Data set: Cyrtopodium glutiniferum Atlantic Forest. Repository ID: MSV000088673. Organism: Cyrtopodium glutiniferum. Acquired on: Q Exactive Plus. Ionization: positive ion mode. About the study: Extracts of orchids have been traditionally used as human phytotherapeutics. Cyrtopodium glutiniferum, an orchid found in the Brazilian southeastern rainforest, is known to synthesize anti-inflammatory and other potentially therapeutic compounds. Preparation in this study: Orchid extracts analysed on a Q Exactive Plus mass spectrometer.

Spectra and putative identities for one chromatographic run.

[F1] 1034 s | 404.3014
m_z 120.0661 | y 100 | ion C4H10NO3+
m_z 74.0609 | y 49 | ion C3H8NO+
m_z 368.2803 | y 48 | ion C21H38NO4+ (loss of 2 H2O)
m_z 102.0557 | y 45 | ion C4H8NO2+
m_z 386.2874 | y 14
m_z 386.2370 | y 14
m_z 56.0504 | y 13 | ion C3H6N+
m_z 369.2805 | y 11
m_z 95.0863 | y 9 | ion C7H11+
m_z 81.0704 | y 8 | ion C6H9+
m_z 342.2643 | y 7
m_z 109.1015 | y 6 | ion C8H13+
m_z 83.0861 | y 6 | ion C6H11+
m_z 350.2679 | y 6
Call: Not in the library, but it fragments like 3-hydroxytetradecanoyl homoserine (CCCCCCCCCCCC(O)CC(=O)NC(CCO)C(=O)O) offset by +58.0419 = +C3H6O. Ion C21H42NO6+, neutral C21H41NO6. The link is tentative.

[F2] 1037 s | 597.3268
m_z 597.3282 | y 100 | ion C30H46N4NaO7+ precursor
m_z 385.1744 | y 31
m_z 498.2591 | y 24 | ion C25H37N3NaO6+ (loss of C5H9NO)
m_z 253.1165 | y 18 | ion C10H18N2NaO4+
m_z 366.2021 | y 9 | ion C16H29N3NaO5+
m_z 367.1650 | y 9 | ion C19H24N2NaO4+
m_z 480.2479 | y 8 | ion C25H35N3NaO5+
m_z 499.2639 | y 8
m_z 112.0378 | y 7 | ion C3H7NNaO2+
m_z 452.2537 | y 5 | ion C24H35N3NaO4+
m_z 386.1770 | y 4
m_z 579.3170 | y 3 | ion C30H44N4NaO6+ (loss of H2O)
m_z 314.1377 | y 3 | ion C16H21NNaO4+
m_z 320.1954 | y 3 | ion C15H27N3NaO3+
Call: C30H46N4NaO7+; most likely C30H46N4O7 as [M+Na]+. No structure assigned.

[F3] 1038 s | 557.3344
m_z 157.0652 | y 100 | ion C11H9O+
m_z 256.1338 | y 30 | ion C16H18NO2+
m_z 86.0972 | y 21 | ion C5H12N+
m_z 327.1711 | y 20 | ion C19H23N2O3+
m_z 158.0686 | y 11
m_z 440.2556 | y 10 | ion C25H34N3O4+
m_z 129.0705 | y 8 | ion C10H9+
m_z 228.1389 | y 8 | ion C15H18NO+
m_z 157.1339 | y 8 | ion C8H17N2O+
m_z 412.2607 | y 5 | ion C24H34N3O3+
m_z 185.1287 | y 5 | ion C9H17N2O2+
m_z 257.1374 | y 5
m_z 328.1738 | y 5
m_z 441.2581 | y 5
Call: C30H45N4O6+; most likely C30H44N4O6 as [M+H]+. No structure assigned.
Structure candidates for C30H44N4O6 [M+H]+, most likely first: Turnagainolide B, CCC(C)C1NC(=O)C(C)NC(=O)C(C(C)C)NC(=O)CC(C=Cc2ccccc2)OC(=O)C(C(C)C)NC1=O 0.30 | CCC(C)C(NC(=O)C(C)NC(=O)C(NC(=O)C=CC=Cc1ccccc1)C(C)C)C(=O)NC(C(=O)O)C(C)C (in silico) 0.08 | other 0.62

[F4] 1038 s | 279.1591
m_z 149.0238 | y 100 | ion C8H5O3+
m_z 279.1580 | y 62 | ion C16H23O4+ precursor
m_z 57.0708 | y 17 | ion C4H9+
m_z 95.0862 | y 12 | ion C7H11+
m_z 150.0269 | y 12
m_z 81.0706 | y 8 | ion C6H9+
m_z 168.0425 | y 8
m_z 107.0860 | y 7
m_z 121.1015 | y 4 | ion C9H13+
m_z 90.9772 | y 4
m_z 67.0550 | y 4 | ion C5H7+
m_z 119.0860 | y 3 | ion C9H11+
m_z 123.0808 | y 3
m_z 69.0706 | y 3 | ion C5H9+
Call: Formula C16H22O4, ion [M+H]+. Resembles Dibutyl phthalate (CCCCOC(=O)c1ccccc1C(=O)OCCCC) but not peak for peak; possibly an isomer. Could also be Diisobutyl phthalate (CC(C)COC(=O)c1ccccc1C(=O)OCC(C)C).

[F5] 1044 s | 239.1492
m_z 89.0604 | y 100 | ion C4H9O2+
m_z 133.0862 | y 37 | ion C6H13O3+
m_z 69.0707 | y 26 | ion C5H9+
m_z 95.0862 | y 23 | ion C7H11+
m_z 81.0707 | y 20 | ion C6H9+
m_z 119.0863 | y 17 | ion C9H11+
m_z 175.1486 | y 16
m_z 109.1017 | y 16 | ion C8H13+
m_z 67.0550 | y 15 | ion C5H7+
m_z 221.1541 | y 14
m_z 83.0861 | y 13 | ion C6H11+
m_z 107.0859 | y 12 | ion C8H11+
m_z 121.1017 | y 11 | ion C9H13+
m_z 93.0704 | y 11 | ion C7H9+
Call: C10H23O6+; most likely C10H22O6 as [M+H]+. No structure assigned.
Structure candidates for C10H22O6 [M+H]+, most likely first: pentaethylene glycol, OCCOCCOCCOCCOCCO 0.20 | other 0.80

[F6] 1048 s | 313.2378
m_z 95.0863 | y 100 | ion C7H11+
m_z 223.1698 | y 99 | ion C14H23O2+ (loss of C4H10O2)
m_z 81.0706 | y 95 | ion C6H9+
m_z 277.2168 | y 91 | ion C18H29O2+ (loss of 2 H2O)
m_z 93.0706 | y 82 | ion C7H9+
m_z 67.0551 | y 70 | ion C5H7+
m_z 121.1017 | y 63 | ion C9H13+
m_z 69.0708 | y 54 | ion C5H9+
m_z 295.2260 | y 52
m_z 227.1648 | y 48 | ion C13H23O3+ (loss of C5H10O)
m_z 177.0552 | y 46
m_z 209.1542 | y 45 | ion C13H21O2+
m_z 107.0863 | y 39 | ion C8H11+
m_z 79.0550 | y 32 | ion C6H7+
Call: The ion is C18H33O4+.

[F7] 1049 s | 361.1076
m_z 361.1080 | y 100 | ion C22H17O5+ precursor
m_z 346.0846 | y 53 | ion C21H14O5+•
m_z 347.0880 | y 17
m_z 69.0343 | y 17 | ion C4H5O+
m_z 318.0898 | y 9 | ion C20H14O4+•
m_z 290.0948 | y 5 | ion C19H14O3+•
m_z 345.1559 | y 5
m_z 329.0818 | y 5 | ion C21H13O4+ (loss of CH4O)
m_z 301.0865 | y 4 | ion C20H13O3+ (loss of C2H4O2)
m_z 155.0707 | y 4
m_z 317.0818 | y 3 | ion C20H13O4+ (loss of C2H4O)
m_z 319.0932 | y 3
m_z 330.0861 | y 2
m_z 302.0921 | y 2
Call: The ion is C22H17O5+.
Structure candidates for C22H16O5 [M+H]+, most likely first: latinone, COC1=CC(=O)c2cc(-c3ccccc3)c3cc(O)c(OC)cc3c2C1=O 0.12 | COc1ccc(C=C2c3cccc(O)c3C(=O)c3c(O)cccc32)cc1O 0.04 | other 0.84

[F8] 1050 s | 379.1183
m_z 361.1080 | y 100 | ion C22H17O5+ (loss of H2O)
m_z 346.0847 | y 45 | ion C21H14O5+•
m_z 362.1112 | y 22
m_z 347.0879 | y 9
m_z 318.0897 | y 9
m_z 106.0504 | y 6
m_z 275.2013 | y 6
m_z 301.0866 | y 6 | ion C20H13O3+ (loss of C2H6O3)
m_z 362.2323 | y 4
m_z 317.0829 | y 4 | ion C20H13O4+ (loss of C2H6O2)
m_z 290.0947 | y 4
m_z 120.0658 | y 4
m_z 93.0706 | y 2
m_z 95.0861 | y 2
Call: Best ion formula, uncertain: C22H19O6+.

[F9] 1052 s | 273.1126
m_z 273.1133 | y 100 | ion C16H17O4+ precursor
m_z 133.0652 | y 31 | ion C9H9O+
m_z 121.0652 | y 30 | ion C8H9O+
m_z 120.0661 | y 29
m_z 213.0913 | y 27 | ion C14H13O2+ (loss of C2H4O2)
m_z 149.0602 | y 25 | ion C9H9O2+
m_z 241.0864 | y 19 | ion C15H13O3+ (loss of CH4O)
m_z 137.0600 | y 16 | ion C8H9O2+
m_z 181.0656 | y 14 | ion C13H9O+ (loss of C3H8O3)
m_z 91.0550 | y 14 | ion C7H7+
m_z 109.1018 | y 12 | ion C8H13+
m_z 102.0556 | y 11
m_z 67.0551 | y 11 | ion C5H7+
m_z 151.0756 | y 10 | ion C9H11O2+
Call: The ion is C16H17O4+. Likely class: Stilbenes.

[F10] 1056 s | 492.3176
m_z 173.1178 | y 100 | ion C9H17O3+
m_z 109.1018 | y 37 | ion C8H13+
m_z 67.0551 | y 26 | ion C5H7+
m_z 155.1069 | y 21 | ion C9H15O2+
m_z 81.0706 | y 19 | ion C6H9+
m_z 295.2273 | y 15 | ion C18H31O3+
m_z 277.2166 | y 14
m_z 93.0707 | y 11 | ion C7H9+
m_z 174.1210 | y 9
m_z 95.0859 | y 8 | ion C7H11+
m_z 69.0706 | y 8 | ion C5H9+
m_z 107.0858 | y 7 | ion C8H11+
m_z 119.0862 | y 7 | ion C9H11+
m_z 79.0548 | y 6 | ion C6H7+
Call: C24H46NO9+; most likely C24H42O9 as [M+NH4]+. No structure assigned.

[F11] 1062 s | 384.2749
m_z 366.2654 | y 100 | ion C21H36NO4+ (loss of H2O)
m_z 90.0557 | y 99 | ion C3H8NO2+
m_z 81.0707 | y 44 | ion C6H9+
m_z 384.2803 | y 33 | ion C21H38NO5+ precursor
m_z 367.2680 | y 32
m_z 277.2173 | y 27 | ion C18H29O2+
m_z 95.0861 | y 26 | ion C7H11+
m_z 69.0708 | y 26 | ion C5H9+
m_z 93.0707 | y 24 | ion C7H9+
m_z 297.2061 | y 24
m_z 67.0551 | y 23 | ion C5H7+
m_z 106.0504 | y 23 | ion C3H8NO3+
m_z 348.2537 | y 23
m_z 107.0859 | y 20 | ion C8H11+
Call: C21H38NO5+; most likely C21H37NO5 as [M+H]+. No structure assigned.

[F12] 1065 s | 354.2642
m_z 103.0760 | y 100 | ion C5H11O2+
m_z 81.0706 | y 98 | ion C6H9+
m_z 69.0707 | y 50 | ion C5H9+
m_z 295.2275 | y 50 | ion C18H31O3+ (loss of C2H5NO)
m_z 95.0862 | y 49 | ion C7H11+
m_z 277.2173 | y 45 | ion C18H29O2+ (loss of C2H7NO2)
m_z 99.0813 | y 44 | ion C6H11O+
m_z 107.0860 | y 42 | ion C8H11+
m_z 93.0705 | y 39 | ion C7H9+
m_z 120.0662 | y 39 | ion C4H10NO3+
m_z 67.0550 | y 35 | ion C5H7+
m_z 59.0501 | y 34 | ion C3H7O+
m_z 291.1955 | y 31
m_z 109.1017 | y 29 | ion C8H13+
Call: The ion is C20H36NO4+.

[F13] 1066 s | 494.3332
m_z 297.2430 | y 100 | ion C18H33O3+
m_z 279.2323 | y 70
m_z 95.0863 | y 28 | ion C7H11+
m_z 298.2470 | y 26
m_z 81.0707 | y 24 | ion C6H9+
m_z 121.1016 | y 21 | ion C9H13+
m_z 315.2536 | y 16 | ion C18H35O4+
m_z 67.0550 | y 15 | ion C5H7+
m_z 280.2370 | y 13
m_z 261.2229 | y 13 | ion C18H29O+
m_z 99.0810 | y 7 | ion C6H11O+
m_z 69.0707 | y 7 | ion C5H9+
m_z 109.1015 | y 7 | ion C8H13+
m_z 113.0966 | y 7 | ion C7H13O+
Call: C24H48NO9+; most likely C24H44O9 as [M+NH4]+. No structure assigned.

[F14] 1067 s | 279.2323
m_z 279.2326 | y 100 | ion C18H31O2+ precursor
m_z 81.0706 | y 69 | ion C6H9+
m_z 95.0863 | y 57 | ion C7H11+
m_z 67.0551 | y 50 | ion C5H7+
m_z 149.0237 | y 23
m_z 109.1018 | y 22 | ion C8H13+
m_z 71.0863 | y 18 | ion C5H11+
m_z 93.0705 | y 17 | ion C7H9+
m_z 85.1019 | y 16 | ion C6H13+
m_z 99.0812 | y 16 | ion C6H11O+
m_z 113.0966 | y 15 | ion C7H13O+
m_z 69.0707 | y 12 | ion C5H9+
m_z 123.1174 | y 12 | ion C9H15+
m_z 121.1018 | y 11 | ion C9H13+
Call: The ion is C18H31O2+. Likely class: Fatty Acyls.

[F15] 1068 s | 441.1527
m_z 441.1533 | y 100 | ion C22H26NaO8+ precursor
m_z 216.0763 | y 66 | ion C11H13NaO3+•
m_z 217.0808 | y 12
m_z 201.0522 | y 9 | ion C10H10NaO3+
m_z 157.0648 | y 5 | ion C11H9O+
m_z 158.0689 | y 3
m_z 328.1771 | y 2
m_z 405.4794 | y 2
m_z 217.0469 | y 2
m_z 382.2343 | y 1
m_z 295.7231 | y 1
m_z 257.1371 | y 1
Call: The ion is C22H26NaO8+. This ion alone may not settle the call.

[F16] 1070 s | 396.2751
m_z 120.0662 | y 100 | ion C4H10NO3+
m_z 74.0608 | y 93 | ion C3H8NO+
m_z 378.2655 | y 79 | ion C22H36NO4+ (loss of H2O)
m_z 102.0557 | y 58 | ion C4H8NO2+
m_z 396.2761 | y 49 | ion C22H38NO5+ precursor
m_z 56.0503 | y 26 | ion C3H6N+
m_z 277.2173 | y 25 | ion C18H29O2+
m_z 379.2675 | y 23
m_z 81.0705 | y 18 | ion C6H9+
m_z 67.0551 | y 17 | ion C5H7+
m_z 71.0863 | y 10
m_z 95.0863 | y 10 | ion C7H11+
m_z 93.0706 | y 10 | ion C7H9+
m_z 107.0861 | y 10 | ion C8H11+
Call: Level 3: related to FA 18:3 amide of threonine, with +O (+15.9949 Da). Likely C22H37NO5, observed as [M+H]+. The scaffold is a hypothesis.

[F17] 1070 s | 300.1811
m_z 106.0505 | y 100 | ion C3H8NO3+
m_z 282.1708 | y 54 | ion C15H24NO4+ (loss of H2O)
m_z 60.0453 | y 45 | ion C2H6NO+
m_z 283.1742 | y 35
m_z 89.0605 | y 25 | ion C4H9O2+
m_z 81.0707 | y 25 | ion C6H9+
m_z 88.0401 | y 19 | ion C3H6NO2+
m_z 93.0705 | y 18 | ion C7H9+
m_z 300.1831 | y 18 | ion C15H26NO5+ precursor
m_z 67.0551 | y 16 | ion C5H7+
m_z 79.0548 | y 10 | ion C6H7+
m_z 149.1328 | y 9 | ion C11H17+
m_z 133.1015 | y 8 | ion C10H13+
m_z 107.0859 | y 8 | ion C8H11+
Call: The ion is C15H26NO5+.

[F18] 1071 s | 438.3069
m_z 241.2169 | y 100 | ion C15H29O2+
m_z 223.2064 | y 24 | ion C15H27O+
m_z 242.2198 | y 18
m_z 85.0293 | y 18 | ion C4H5O2+
m_z 97.1017 | y 15 | ion C7H13+
m_z 83.0862 | y 14 | ion C6H11+
m_z 205.1960 | y 13 | ion C15H25+
m_z 81.0706 | y 12 | ion C6H9+
m_z 69.0706 | y 12 | ion C5H9+
m_z 125.0966 | y 10 | ion C8H13O+
m_z 135.1174 | y 10 | ion C10H15+
m_z 93.0704 | y 6 | ion C7H9+
m_z 149.1331 | y 6 | ion C11H17+
m_z 121.1012 | y 6 | ion C9H13+
Call: C21H44NO8+; most likely C21H40O8 as [M+NH4]+. No structure assigned.

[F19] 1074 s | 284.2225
m_z 95.0862 | y 100 | ion C7H11+
m_z 106.0507 | y 34
m_z 189.1131 | y 32
m_z 81.0705 | y 27 | ion C6H9+
m_z 109.1016 | y 25 | ion C8H13+
m_z 62.0608 | y 24
m_z 67.0549 | y 23 | ion C5H7+
m_z 121.1017 | y 22 | ion C9H13+
m_z 203.1801 | y 20 | ion C15H23+ (loss of CH7NO3)
m_z 125.0965 | y 20 | ion C8H13O+
m_z 83.0861 | y 19 | ion C6H11+
m_z 93.0704 | y 18 | ion C7H9+
m_z 107.0860 | y 17 | ion C8H11+
m_z 249.1853 | y 11 | ion C16H25O2+ (loss of H2O + NH3)
Call: The ion is C16H30NO3+.

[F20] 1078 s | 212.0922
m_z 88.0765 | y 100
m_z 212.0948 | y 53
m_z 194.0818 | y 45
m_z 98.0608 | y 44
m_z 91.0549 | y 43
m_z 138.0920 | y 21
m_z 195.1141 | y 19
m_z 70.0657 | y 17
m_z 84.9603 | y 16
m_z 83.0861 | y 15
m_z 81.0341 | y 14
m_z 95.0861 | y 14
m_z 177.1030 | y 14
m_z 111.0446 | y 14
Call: Unassigned.
